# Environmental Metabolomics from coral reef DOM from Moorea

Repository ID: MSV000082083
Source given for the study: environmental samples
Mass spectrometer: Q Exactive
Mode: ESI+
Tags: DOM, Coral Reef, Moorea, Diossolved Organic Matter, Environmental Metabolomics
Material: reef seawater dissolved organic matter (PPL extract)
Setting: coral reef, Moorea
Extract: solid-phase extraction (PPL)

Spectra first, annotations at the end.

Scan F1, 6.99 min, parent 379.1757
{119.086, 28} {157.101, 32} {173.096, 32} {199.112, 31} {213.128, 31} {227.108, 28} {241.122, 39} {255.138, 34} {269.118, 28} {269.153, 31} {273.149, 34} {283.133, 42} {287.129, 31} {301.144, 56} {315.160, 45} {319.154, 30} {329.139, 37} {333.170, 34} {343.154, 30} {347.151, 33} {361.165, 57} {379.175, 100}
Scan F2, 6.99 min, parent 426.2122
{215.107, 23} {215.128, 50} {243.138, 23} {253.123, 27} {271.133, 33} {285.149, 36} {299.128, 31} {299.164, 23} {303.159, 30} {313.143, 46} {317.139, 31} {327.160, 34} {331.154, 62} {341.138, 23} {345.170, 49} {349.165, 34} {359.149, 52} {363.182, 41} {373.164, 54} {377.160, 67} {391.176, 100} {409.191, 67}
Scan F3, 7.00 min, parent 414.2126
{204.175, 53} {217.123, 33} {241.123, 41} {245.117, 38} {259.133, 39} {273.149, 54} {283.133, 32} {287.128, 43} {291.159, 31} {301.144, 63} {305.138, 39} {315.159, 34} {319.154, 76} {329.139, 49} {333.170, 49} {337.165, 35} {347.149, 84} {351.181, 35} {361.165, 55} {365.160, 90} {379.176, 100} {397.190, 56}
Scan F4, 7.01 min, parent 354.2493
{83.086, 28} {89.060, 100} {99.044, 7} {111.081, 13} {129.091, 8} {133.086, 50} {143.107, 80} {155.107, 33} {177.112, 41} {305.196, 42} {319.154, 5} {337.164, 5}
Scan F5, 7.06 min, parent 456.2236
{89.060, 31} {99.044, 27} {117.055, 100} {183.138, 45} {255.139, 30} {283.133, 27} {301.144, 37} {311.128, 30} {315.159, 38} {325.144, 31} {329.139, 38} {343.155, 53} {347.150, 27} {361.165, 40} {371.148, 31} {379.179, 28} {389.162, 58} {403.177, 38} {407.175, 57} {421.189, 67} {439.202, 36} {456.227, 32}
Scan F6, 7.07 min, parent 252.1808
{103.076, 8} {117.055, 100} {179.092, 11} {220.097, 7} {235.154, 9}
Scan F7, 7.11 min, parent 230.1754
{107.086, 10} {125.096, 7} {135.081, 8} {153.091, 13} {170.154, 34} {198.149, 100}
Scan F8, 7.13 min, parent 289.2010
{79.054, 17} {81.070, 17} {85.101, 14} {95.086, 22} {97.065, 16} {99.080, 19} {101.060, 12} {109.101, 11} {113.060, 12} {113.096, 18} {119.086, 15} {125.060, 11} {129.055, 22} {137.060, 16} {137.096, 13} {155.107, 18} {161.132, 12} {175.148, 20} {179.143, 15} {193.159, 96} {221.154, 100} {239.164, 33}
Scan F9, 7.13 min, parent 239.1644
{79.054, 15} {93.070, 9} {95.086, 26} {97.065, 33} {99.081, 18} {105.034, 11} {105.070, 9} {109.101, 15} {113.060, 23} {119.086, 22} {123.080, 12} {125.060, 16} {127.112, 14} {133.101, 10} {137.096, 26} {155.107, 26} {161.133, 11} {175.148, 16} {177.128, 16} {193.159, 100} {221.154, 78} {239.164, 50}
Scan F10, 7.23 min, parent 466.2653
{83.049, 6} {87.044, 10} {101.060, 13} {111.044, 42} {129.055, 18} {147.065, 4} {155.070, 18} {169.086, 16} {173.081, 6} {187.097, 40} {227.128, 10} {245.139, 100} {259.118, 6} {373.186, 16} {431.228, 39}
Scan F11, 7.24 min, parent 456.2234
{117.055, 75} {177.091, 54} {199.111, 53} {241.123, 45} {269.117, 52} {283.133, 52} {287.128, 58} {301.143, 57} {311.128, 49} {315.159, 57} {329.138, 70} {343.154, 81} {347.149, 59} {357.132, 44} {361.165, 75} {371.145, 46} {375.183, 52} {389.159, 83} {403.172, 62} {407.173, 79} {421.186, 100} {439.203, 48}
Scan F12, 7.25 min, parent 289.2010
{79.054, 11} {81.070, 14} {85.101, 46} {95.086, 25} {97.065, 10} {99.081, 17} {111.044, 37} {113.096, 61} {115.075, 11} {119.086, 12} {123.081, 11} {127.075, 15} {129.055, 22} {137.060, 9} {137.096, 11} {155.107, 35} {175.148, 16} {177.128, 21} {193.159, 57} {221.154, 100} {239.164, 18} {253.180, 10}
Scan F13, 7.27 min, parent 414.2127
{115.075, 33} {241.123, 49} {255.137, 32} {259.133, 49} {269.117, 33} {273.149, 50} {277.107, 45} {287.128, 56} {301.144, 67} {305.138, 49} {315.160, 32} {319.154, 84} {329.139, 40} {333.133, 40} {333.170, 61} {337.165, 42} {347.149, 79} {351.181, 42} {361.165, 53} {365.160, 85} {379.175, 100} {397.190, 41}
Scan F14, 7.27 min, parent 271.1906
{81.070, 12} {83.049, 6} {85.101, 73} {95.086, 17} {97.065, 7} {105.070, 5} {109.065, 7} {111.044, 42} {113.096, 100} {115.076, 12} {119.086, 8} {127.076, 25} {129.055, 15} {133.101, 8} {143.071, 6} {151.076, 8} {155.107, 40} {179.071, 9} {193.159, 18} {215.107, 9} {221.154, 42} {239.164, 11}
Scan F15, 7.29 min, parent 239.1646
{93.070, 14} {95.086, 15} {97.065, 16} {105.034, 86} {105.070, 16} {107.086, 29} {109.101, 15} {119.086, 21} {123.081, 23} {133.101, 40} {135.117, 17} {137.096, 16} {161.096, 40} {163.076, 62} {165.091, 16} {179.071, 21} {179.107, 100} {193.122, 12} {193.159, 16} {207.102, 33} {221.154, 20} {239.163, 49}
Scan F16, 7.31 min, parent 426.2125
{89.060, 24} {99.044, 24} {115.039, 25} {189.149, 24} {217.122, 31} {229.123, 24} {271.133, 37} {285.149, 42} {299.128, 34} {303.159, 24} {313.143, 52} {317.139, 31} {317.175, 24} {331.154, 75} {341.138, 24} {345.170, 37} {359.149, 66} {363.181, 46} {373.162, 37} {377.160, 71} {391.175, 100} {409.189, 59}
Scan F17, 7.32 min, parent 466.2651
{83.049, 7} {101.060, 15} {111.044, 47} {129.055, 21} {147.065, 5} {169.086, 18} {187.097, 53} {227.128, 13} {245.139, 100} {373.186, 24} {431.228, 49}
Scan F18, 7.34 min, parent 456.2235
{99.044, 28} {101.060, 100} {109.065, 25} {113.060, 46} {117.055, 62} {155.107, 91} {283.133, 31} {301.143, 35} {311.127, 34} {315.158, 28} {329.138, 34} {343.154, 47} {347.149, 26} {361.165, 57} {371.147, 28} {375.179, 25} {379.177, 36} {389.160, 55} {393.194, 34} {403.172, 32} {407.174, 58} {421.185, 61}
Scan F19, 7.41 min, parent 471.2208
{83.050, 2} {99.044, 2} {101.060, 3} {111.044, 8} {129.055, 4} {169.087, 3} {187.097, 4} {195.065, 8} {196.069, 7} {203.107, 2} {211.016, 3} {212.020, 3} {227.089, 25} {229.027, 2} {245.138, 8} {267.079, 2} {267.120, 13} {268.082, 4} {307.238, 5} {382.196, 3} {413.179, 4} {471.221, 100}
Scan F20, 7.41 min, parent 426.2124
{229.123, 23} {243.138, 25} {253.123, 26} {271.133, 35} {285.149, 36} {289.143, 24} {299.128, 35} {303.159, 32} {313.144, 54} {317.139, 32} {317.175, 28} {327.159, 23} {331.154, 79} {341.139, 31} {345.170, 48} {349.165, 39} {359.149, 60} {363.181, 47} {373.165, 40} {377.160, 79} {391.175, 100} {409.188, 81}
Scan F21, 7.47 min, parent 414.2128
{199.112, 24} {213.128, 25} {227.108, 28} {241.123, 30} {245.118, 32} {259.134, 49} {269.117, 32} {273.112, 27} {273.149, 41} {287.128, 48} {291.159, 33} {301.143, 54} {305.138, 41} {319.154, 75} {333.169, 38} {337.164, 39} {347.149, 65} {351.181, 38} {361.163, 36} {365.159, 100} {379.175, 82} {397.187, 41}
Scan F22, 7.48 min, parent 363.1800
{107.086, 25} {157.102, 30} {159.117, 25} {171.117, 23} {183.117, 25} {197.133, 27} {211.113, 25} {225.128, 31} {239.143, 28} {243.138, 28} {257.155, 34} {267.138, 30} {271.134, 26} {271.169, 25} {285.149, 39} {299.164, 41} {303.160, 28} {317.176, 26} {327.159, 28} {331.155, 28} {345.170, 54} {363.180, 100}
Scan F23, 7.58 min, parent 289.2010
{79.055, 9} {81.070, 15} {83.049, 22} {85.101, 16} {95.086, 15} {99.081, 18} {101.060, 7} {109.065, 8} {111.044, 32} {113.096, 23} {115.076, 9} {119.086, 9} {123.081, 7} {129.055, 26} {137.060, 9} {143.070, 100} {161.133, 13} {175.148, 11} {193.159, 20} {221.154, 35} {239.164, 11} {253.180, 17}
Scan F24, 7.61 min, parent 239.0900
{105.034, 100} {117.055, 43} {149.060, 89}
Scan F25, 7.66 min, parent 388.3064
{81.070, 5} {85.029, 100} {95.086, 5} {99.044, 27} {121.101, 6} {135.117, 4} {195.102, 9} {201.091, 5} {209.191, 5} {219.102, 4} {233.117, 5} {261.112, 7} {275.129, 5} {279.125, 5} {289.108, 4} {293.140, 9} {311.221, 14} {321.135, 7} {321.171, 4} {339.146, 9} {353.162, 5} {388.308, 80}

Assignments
F1 (379.1757): Assigned ions: 361.165 C20H25O6+, 315.160 C19H23O4+, 301.144 C18H21O4+, 283.133 C18H19O3+. Ion formula C20H27O7+; adduct and structure open.
F2 (426.2122): C21H32NO8+; most likely C21H28O8 as [M+NH4]+. No structure assigned.
F3 (414.2126): Fragments: 379.176 C20H27O7+, 365.160 C19H25O7+. Ion formula C20H32NO8+; adduct and structure open.
F4 (354.2493): C16H36NO7+; most likely C16H32O7 as [M+NH4]+. No structure assigned.
F5 (456.2236): C22H34NO9+; most likely C22H30O9 as [M+NH4]+. No structure assigned.
F6 (252.1808): Not annotated.
F7 (230.1754): C12H24NO3+; most likely C12H23NO3 as [M+H]+. No structure assigned.
F8 (289.2010): Assigned ions: 239.164 C14H23O3+, 221.154 C14H21O2+, 193.159 C13H21O+, 95.086 C7H11+. C15H29O5+; most likely C15H28O5 as [M+H]+. No structure assigned.
F9 (239.1644): Peaks explained: 221.154 C14H21O2+, 193.159 C13H21O+. Ion formula C14H23O3+; adduct and structure open.
F10 (466.2653): C21H40NO10+; most likely C21H36O10 as [M+NH4]+. No structure assigned.
F11 (456.2234): C22H34NO9+; most likely C22H30O9 as [M+NH4]+. No structure assigned.
F12 (289.2010): Peaks explained: 221.154 C14H21O2+, 193.159 C13H21O+, 113.096 C7H13O+. C15H29O5+; most likely C15H28O5 as [M+H]+. No structure assigned.
F13 (414.2127): Peaks explained: 379.175 C20H27O7+, 365.160 C19H25O7+, 347.149 C19H23O6+, 333.170 C19H25O5+, 319.154 C18H23O5+, 301.144 C18H21O4+. C20H32NO8+; most likely C20H28O8 as [M+NH4]+. No structure assigned.
F14 (271.1906): C15H27O4+; most likely C15H26O4 as [M+H]+. No structure assigned.
F15 (239.1646): Ion formula C14H23O3+; adduct and structure open.
F16 (426.2125): C21H32NO8+; most likely C21H28O8 as [M+NH4]+. No structure assigned.
F17 (466.2651): Fragment formulas: 431.228 C21H35O9+, 373.186 C18H29O8+, 245.139 C12H21O5+, 187.097 C9H15O4+, 129.055 C6H9O3+, 111.044 C6H7O2+. C21H40NO10+; most likely C21H36O10 as [M+NH4]+. No structure assigned.
F18 (456.2235): Main product ions: 155.107 C9H15O2+, 101.060 C5H9O2+. C22H34NO9+; most likely C22H30O9 as [M+NH4]+. No structure assigned.
F19 (471.2208): C21H36NaO10+; most likely C21H36O10 as [M+Na]+. No structure assigned.
F20 (426.2124): C21H32NO8+; most likely C21H28O8 as [M+NH4]+. No structure assigned.
F21 (414.2128): Peaks explained: 379.175 C20H27O7+, 365.159 C19H25O7+. C20H32NO8+; most likely C20H28O8 as [M+NH4]+. No structure assigned.
F22 (363.1800): Fragment formulas: 345.170 C20H25O5+, 299.164 C19H23O3+. C20H27O6+; most likely C20H26O6 as [M+H]+. No structure assigned.
F23 (289.2010): Main product ions: 221.154 C14H21O2+, 143.070 C7H11O3+, 129.055 C6H9O3+, 113.096 C7H13O+, 111.044 C6H7O2+, 83.049 C5H7O+. C15H29O5+; most likely C15H28O5 as [M+H]+. No structure assigned.
F24 (239.0900): No confident match or formula.
F25 (388.3064): Ion formula C21H42NO5+; adduct and structure open.
